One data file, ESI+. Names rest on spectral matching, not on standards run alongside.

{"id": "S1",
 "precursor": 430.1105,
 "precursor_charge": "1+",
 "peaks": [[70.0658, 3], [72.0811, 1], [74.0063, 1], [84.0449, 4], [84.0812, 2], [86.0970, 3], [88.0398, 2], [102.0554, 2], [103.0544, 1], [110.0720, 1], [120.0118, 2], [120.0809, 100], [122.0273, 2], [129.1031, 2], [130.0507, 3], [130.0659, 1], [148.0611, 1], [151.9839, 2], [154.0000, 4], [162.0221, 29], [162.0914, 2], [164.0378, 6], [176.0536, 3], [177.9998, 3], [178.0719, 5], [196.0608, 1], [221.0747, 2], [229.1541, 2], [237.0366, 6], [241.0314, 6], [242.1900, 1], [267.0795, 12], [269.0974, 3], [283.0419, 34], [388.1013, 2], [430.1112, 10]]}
Likely formula C17H23N3O6S2 ([M+H]+, ion C17H24N3O6S2+). Likely class: Carboxylic acids and derivatives. Estimated probability 0.99. It comes off at 1.5 min.
Candidates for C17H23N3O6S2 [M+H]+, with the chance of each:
CC(=O)NC(CSSCC(NC(=O)C(N)Cc1ccccc1)C(=O)O)C(=O)O (in silico): 0.21
not listed: 0.79

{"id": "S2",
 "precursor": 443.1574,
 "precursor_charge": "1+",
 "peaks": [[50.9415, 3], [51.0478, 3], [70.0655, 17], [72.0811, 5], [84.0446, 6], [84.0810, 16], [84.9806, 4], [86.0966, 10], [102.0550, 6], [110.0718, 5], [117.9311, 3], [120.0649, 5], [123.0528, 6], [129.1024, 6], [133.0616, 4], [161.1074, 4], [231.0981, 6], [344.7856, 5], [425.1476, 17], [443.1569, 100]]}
Likely formula C16H28N4O7S ([M+Na]+, ion C16H28N4NaO7S+). This ion alone may not settle the call. Estimated probability 0.92. It comes off at 1.6 min.

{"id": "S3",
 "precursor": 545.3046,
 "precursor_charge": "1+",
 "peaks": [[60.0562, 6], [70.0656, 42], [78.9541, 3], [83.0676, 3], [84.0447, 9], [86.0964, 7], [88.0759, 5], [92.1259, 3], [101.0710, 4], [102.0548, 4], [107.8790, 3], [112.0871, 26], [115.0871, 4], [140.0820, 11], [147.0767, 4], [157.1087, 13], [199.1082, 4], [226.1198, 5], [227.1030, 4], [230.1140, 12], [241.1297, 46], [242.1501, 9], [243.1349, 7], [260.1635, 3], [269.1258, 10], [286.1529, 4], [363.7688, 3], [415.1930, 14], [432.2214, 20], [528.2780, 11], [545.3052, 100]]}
The ion is C22H41N8O8+. Likely class: Polypeptides. Estimated probability 0.99. It comes off at 1.6 min.

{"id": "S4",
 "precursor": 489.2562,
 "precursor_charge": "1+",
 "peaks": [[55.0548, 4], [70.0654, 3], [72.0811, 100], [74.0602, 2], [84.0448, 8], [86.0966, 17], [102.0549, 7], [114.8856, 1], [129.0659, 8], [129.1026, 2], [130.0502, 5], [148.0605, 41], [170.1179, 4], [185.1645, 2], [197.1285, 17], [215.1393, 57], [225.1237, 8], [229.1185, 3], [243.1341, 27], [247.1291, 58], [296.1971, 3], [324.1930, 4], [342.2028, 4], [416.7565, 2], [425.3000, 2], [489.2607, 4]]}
Likely formula C21H36N4O9 ([M+H]+, ion C21H37N4O9+). Likely class: Polypeptides. Estimated probability 1.00. It comes off at 1.6 min.
Candidates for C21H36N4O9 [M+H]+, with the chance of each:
CC(C)CC(NC(=O)C(N)CCC(=O)O)C(=O)NC(C(=O)NC(CCC(=O)O)C(=O)O)C(C)C (in silico): 0.06
CCC(C)C(NC(=O)C(N)CCC(=O)O)C(=O)NC(C(=O)NC(CCC(=O)O)C(=O)O)C(C)C (in silico): 0.04
not listed: 0.90

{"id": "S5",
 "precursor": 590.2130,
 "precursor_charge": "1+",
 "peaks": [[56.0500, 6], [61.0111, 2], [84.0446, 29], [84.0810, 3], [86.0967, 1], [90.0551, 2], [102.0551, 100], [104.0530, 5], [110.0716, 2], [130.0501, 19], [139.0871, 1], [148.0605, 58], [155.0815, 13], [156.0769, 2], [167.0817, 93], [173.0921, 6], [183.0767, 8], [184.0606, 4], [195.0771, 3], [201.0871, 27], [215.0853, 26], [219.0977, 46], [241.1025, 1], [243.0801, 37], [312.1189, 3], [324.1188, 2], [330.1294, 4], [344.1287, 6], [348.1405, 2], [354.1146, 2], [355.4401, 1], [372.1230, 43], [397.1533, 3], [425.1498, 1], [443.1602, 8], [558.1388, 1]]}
Likely formula C23H35N5O11S ([M+H]+, ion C23H36N5O11S+). Likely class: Polypeptides. Estimated probability 0.99. It comes off at 1.6 min.
Candidates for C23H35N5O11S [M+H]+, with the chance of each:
CSCCC(NC(=O)C1CCC(=O)N1)C(=O)NC(CCC(=O)O)C(=O)NC(C)C(=O)NC(CCC(=O)O)C(=O)O (in silico): 0.23
not listed: 0.77

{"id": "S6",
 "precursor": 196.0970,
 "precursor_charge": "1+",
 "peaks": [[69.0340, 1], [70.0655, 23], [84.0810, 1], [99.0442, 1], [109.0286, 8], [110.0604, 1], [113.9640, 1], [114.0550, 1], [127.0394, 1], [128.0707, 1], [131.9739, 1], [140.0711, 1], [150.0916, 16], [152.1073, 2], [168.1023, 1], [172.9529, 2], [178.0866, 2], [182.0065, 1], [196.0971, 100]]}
The ion is C10H14NO3+. Estimated probability 0.99. It comes off at 1.7 min.

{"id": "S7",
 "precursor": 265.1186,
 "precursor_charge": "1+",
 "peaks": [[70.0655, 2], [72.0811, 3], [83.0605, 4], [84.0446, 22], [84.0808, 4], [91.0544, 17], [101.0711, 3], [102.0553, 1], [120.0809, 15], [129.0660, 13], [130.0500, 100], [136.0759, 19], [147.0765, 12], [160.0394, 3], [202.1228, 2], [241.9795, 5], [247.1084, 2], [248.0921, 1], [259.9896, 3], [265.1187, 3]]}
Level 2: Phenylacetylglutamine | C13H16N2O4 | [M+H]+ | N=C(O)CCC(N=C(O)Cc1ccccc1)C(=O)O. (Organic acids and derivatives / Carboxylic acids and derivatives). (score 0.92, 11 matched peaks). It comes off at 1.7 min.

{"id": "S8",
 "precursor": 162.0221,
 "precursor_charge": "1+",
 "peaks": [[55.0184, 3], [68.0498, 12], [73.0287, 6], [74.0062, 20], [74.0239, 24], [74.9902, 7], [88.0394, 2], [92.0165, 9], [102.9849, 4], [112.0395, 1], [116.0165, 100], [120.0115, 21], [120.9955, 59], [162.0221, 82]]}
The ion is C5H8NO3S+. Likely class: Carboxylic acids and derivatives. May be an in-source fragment. Estimated probability 1.00. It comes off at 1.7 min.

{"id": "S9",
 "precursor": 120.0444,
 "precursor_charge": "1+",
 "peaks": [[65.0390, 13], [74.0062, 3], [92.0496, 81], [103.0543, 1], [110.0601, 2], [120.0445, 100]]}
Likely formula C7H5NO ([M+H]+, ion C7H6NO+). Estimated probability 0.99. It comes off at 1.8 min.
Candidates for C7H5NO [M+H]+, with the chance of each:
2-Hydroxybenzonitrile, N#Cc1ccccc1O: 0.44
4-Hydroxybenzonitrile, N#Cc1ccc(O)cc1: 0.15
Anthranil, c1ccc2nocc2c1: 0.04
not listed: 0.37

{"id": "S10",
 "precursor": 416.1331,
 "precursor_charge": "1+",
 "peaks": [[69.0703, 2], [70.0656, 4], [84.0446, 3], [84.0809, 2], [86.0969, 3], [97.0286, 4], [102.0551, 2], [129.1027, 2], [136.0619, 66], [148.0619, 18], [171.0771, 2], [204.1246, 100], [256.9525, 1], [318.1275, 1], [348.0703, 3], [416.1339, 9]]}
Likely formula C15H22N5O7P ([M+H]+, ion C15H23N5O7P+). Likely class: Purine nucleotides. Estimated probability 0.97. It comes off at 1.8 min.
Candidates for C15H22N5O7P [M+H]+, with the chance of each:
CC(C)=CCNc1ncnc2c1ncn2C1OC(CO)C(OP(=O)(O)O)C1O (in silico): 0.13
CC(C)=CCNc1ncnc2c1ncn2C1OC(CO)C(O)C1OP(=O)(O)O (in silico): 0.03
not listed: 0.84

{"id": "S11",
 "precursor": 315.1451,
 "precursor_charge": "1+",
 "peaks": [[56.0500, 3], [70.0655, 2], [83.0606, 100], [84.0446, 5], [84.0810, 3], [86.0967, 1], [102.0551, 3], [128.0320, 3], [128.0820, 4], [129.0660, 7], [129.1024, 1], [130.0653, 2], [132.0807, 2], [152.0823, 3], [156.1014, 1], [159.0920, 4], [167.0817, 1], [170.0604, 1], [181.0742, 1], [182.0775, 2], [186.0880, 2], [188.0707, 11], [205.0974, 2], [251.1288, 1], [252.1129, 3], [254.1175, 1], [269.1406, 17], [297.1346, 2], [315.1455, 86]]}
Likely formula C16H18N4O3 ([M+H]+, ion C16H19N4O3+). Likely class: Carboxylic acids and derivatives. Estimated probability 0.91. It comes off at 1.8 min.
Candidates, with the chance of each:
NC1=NC(C(=O)NC(Cc2c[nH]c3ccccc23)C(=O)O)CC1 as [M+H]+ (in silico): 0.07
Glutaminyl-tryptophan, NC(=O)CCC(N)C(=O)NC(Cc1c[nH]c2ccccc12)C(=O)O as [M+H-H2O]+: 0.04
not listed: 0.89

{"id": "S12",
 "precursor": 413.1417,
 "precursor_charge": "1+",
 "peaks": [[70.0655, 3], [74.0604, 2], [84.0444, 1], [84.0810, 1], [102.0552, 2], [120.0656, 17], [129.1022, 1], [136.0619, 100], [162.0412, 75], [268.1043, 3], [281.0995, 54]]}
Level 2: N6-Threonylcarbamoyladenosine | C15H20N6O8 | [M+H]+ | CC(O)C(NC(=O)Nc1ncnc2c1ncn2C1OC(CO)C(O)C1O)C(=O)O. Class: Nucleosides, nucleotides, and analogues / Purine nucleosides. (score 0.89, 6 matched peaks). It comes off at 1.9 min.

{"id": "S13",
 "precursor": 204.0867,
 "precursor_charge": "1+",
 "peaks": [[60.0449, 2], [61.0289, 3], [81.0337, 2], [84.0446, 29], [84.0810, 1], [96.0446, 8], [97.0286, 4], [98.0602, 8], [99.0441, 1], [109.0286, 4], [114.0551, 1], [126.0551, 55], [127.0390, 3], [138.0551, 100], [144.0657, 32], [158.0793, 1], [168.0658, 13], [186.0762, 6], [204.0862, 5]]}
The ion is C8H14NO5+. Likely class: Organooxygen compounds. Estimated probability 1.00. It comes off at 2.0 min.

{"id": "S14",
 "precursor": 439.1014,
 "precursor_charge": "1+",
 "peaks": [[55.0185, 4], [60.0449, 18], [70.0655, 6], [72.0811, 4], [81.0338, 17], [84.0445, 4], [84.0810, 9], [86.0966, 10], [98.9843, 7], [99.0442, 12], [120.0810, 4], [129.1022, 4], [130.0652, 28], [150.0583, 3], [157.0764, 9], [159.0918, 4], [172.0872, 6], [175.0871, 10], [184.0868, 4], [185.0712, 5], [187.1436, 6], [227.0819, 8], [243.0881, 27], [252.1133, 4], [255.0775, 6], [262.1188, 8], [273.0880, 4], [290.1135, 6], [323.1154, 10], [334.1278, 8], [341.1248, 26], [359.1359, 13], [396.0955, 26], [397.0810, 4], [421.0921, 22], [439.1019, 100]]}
Likely formula C17H19N4O8P ([M+H]+, ion C17H20N4O8P+). Likely class: Pteridines and derivatives. Estimated probability 0.91. It comes off at 2.0 min.
Candidates, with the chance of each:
Cc1cc2nc3c(O)nc(=O)nc-3n(CC(O)C(O)C3COP(=O)(O)O3)c2cc1C as [M+H]+: 0.27
flavin mononucleotide, Cc1cc2nc3c(O)nc(=O)nc-3n(CC(O)C(O)C(O)COP(=O)(O)O)c2cc1C as [M+H-H2O]+: 0.11
Cc1cc2nc3c(=O)[nH]c(=O)nc-3n(CC(O)C(OP(=O)(O)O)C(O)CO)c2cc1C as [M+H-H2O]+: 0.04
not listed: 0.58

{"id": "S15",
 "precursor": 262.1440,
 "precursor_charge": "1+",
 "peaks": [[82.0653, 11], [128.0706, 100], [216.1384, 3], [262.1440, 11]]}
The ion is C15H20NO3+. Estimated probability 0.98. It comes off at 2.1 min.

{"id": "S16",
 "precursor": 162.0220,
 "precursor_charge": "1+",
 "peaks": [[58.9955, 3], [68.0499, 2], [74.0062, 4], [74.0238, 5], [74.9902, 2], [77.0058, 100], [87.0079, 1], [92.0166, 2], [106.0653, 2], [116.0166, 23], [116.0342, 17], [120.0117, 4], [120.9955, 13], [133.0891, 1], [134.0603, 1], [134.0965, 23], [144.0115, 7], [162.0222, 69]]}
The ion is C5H8NO3S+. Estimated probability 0.95. It comes off at 2.1 min.

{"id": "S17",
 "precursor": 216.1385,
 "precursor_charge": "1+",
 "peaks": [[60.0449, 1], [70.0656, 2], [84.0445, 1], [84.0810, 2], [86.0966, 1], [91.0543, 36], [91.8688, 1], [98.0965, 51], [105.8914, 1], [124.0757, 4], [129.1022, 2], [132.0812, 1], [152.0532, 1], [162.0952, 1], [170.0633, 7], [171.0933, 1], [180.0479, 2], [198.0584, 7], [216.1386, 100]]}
The ion is C14H18NO+. Estimated probability 0.97. It comes off at 2.1 min.

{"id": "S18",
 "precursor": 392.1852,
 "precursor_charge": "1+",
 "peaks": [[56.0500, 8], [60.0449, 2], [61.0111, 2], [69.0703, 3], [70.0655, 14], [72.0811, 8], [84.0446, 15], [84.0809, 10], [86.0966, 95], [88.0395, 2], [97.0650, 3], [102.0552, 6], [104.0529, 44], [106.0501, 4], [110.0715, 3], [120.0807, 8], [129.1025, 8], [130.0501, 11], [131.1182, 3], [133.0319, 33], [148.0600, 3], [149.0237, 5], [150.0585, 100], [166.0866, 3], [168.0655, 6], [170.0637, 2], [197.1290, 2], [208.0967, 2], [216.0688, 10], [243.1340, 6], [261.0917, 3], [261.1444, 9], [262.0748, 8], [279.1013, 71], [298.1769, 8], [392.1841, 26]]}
Likely formula C16H29N3O6S ([M+H]+, ion C16H30N3O6S+). Likely class: Carboxylic acids and derivatives. Estimated probability 0.97. It comes off at 2.1 min.
Candidates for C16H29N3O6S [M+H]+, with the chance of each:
CCC(C)C(N)C(=O)NC(CCC(=O)NC(CCSC)C(=O)O)C(=O)O (in silico): 0.08
CSCCC(NC(=O)CCC(NC(=O)C(N)CC(C)C)C(=O)O)C(=O)O (in silico): 0.06
not listed: 0.86

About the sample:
Study organism: Bacteria
Instrument: Q Exactive
Strain: JB182
Treatment: iron added
Project: Cheese culture extracts 20190516
Repository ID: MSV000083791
